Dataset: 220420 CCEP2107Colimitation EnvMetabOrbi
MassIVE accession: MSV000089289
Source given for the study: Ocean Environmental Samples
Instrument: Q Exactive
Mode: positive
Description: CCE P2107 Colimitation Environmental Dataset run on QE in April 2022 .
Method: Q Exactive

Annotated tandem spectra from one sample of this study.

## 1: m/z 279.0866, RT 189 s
++++ (> 50 %): 111.0442 [C6H7O2+]	219.0654 [C12H11O4+]	279.0866 [C14H15O6+ (precursor)] | +++ (15–50 %): 191.0703 [C11H11O3+]	221.0449 [C11H9O5+]	247.1080	248.0922	261.0762 [C14H13O5+]	261.1234 | ++ (4–15 %): 149.0237 [C8H5O3+]
Call: The ion is C14H15O6+. Confidence 1.00.

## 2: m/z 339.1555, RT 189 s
++++ (> 50 %): 321.1443 [C16H21N2O5+]	339.1564 [C16H23N2O6+ (precursor)] | +++ (15–50 %): 105.0701 [C8H9+]	145.1014 [C11H13+]	187.1120 [C13H15O+]	204.1387 [C13H18NO+]	304.1190 [C16H18NO5+]	307.1290 [C15H19N2O5+]	321.1076	322.1288 [C16H20NO6+]
Call: Ion formula probably C16H23N2O6+. Confidence 0.53.

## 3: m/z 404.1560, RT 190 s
++++ (> 50 %): 305.1023 [C16H17O6+]	323.1130 [C16H19O7+]	351.1071 [C17H19O8+]	369.1179 [C17H21O9+] | +++ (15–50 %): 87.0443 [C4H7O2+]	277.1072 [C15H17O5+]	333.0969 [C17H17O7+]	333.1338	341.1233 [C16H21O8+]	351.1448
Call: C17H26NO10+; most likely C17H22O10 as [M+NH4]+. No structure assigned. Confidence 0.92.

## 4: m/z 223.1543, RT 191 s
++++ (> 50 %): 81.0702 [C6H9+]	89.0599 [C4H9O2+]	99.0806 [C6H11O+]	143.1069 [C8H15O2+] | +++ (15–50 %): 83.0858 [C6H11+]	87.0443 [C4H7O2+]	131.1069 [C7H15O2+]	163.1120	205.0981	205.1228
Call: C10H23O5+; most likely C10H22O5 as [M+H]+. No structure assigned. Confidence 0.98.

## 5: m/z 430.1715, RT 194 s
++++ (> 50 %): 349.1289 [C18H21O7+]	377.1233 [C19H21O8+]	395.1344 [C19H23O9+] | +++ (15–50 %): 285.1125 [C17H17O4+]	303.1230 [C17H19O5+]	313.1075 [C18H17O5+]	331.1181 [C18H19O6+]	359.1129 [C19H19O7+]	367.1397 [C18H23O8+]	413.1475
Call: C19H28NO10+; most likely C19H24O10 as [M+NH4]+. No structure assigned. Confidence 0.96.

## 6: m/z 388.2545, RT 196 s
++++ (> 50 %): 89.0599 [C4H9O2+ from *CCOCCO]	133.0861 [C6H13O3+ from *CCOCCOCCO] | +++ (15–50 %): 177.1124 [C8H17O4+ from *CCOCCOCCOCCO]	371.2281 [C16H35O9+] | ++ (4–15 %): 87.0443 [C4H7O2+] | + (≤ 4 %): 221.1386	283.1754	327.2018
Call: Octaethylene glycol, OCCOCCOCCOCCOCCOCCOCCOCCO; C16H34O9, [M+NH4]+. No standard was run. Confidence 0.91.
Candidates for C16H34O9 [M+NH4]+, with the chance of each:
Octaethylene glycol, OCCOCCOCCOCCOCCOCCOCCOCCO 91%
not listed 9%

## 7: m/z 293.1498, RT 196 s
++++ (> 50 %): 293.1504 [C15H21N2O4+ (precursor)] | +++ (15–50 %): 261.1237 [C14H17N2O3+]	275.1393 [C15H19N2O3+] | ++ (4–15 %): 124.0759 [C7H10NO+]	229.1363	233.1294 [C13H17N2O2+]	247.1444 [C14H19N2O2+]	248.1280 [C14H18NO3+]	275.1030	276.1238 [C15H18NO4+]
Call: The ion is C15H21N2O4+. Confidence 1.00.

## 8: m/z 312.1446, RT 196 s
++++ (> 50 %): 266.1390 [C14H20NO4+]	312.1447 [C15H22NO6+ (precursor)] | +++ (15–50 %): 161.0963 [C11H13O+]	193.1225 [C12H17O2+]	220.1334 [C13H18NO2+]	248.1284 [C14H18NO3+]	294.1341 [C15H20NO5+]	295.1240 | ++ (4–15 %): 95.0856 [C7H11+]	203.1070 [C13H15O2+]
Call: C15H22NO6+; most likely C15H21NO6 as [M+H]+. No structure assigned. Confidence 1.00.
Candidates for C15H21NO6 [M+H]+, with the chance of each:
Domoic acid, CC(=CC=CC(C)C(=O)O)C1CNC(C(=O)O)C1CC(=O)O 11%
not listed 89%
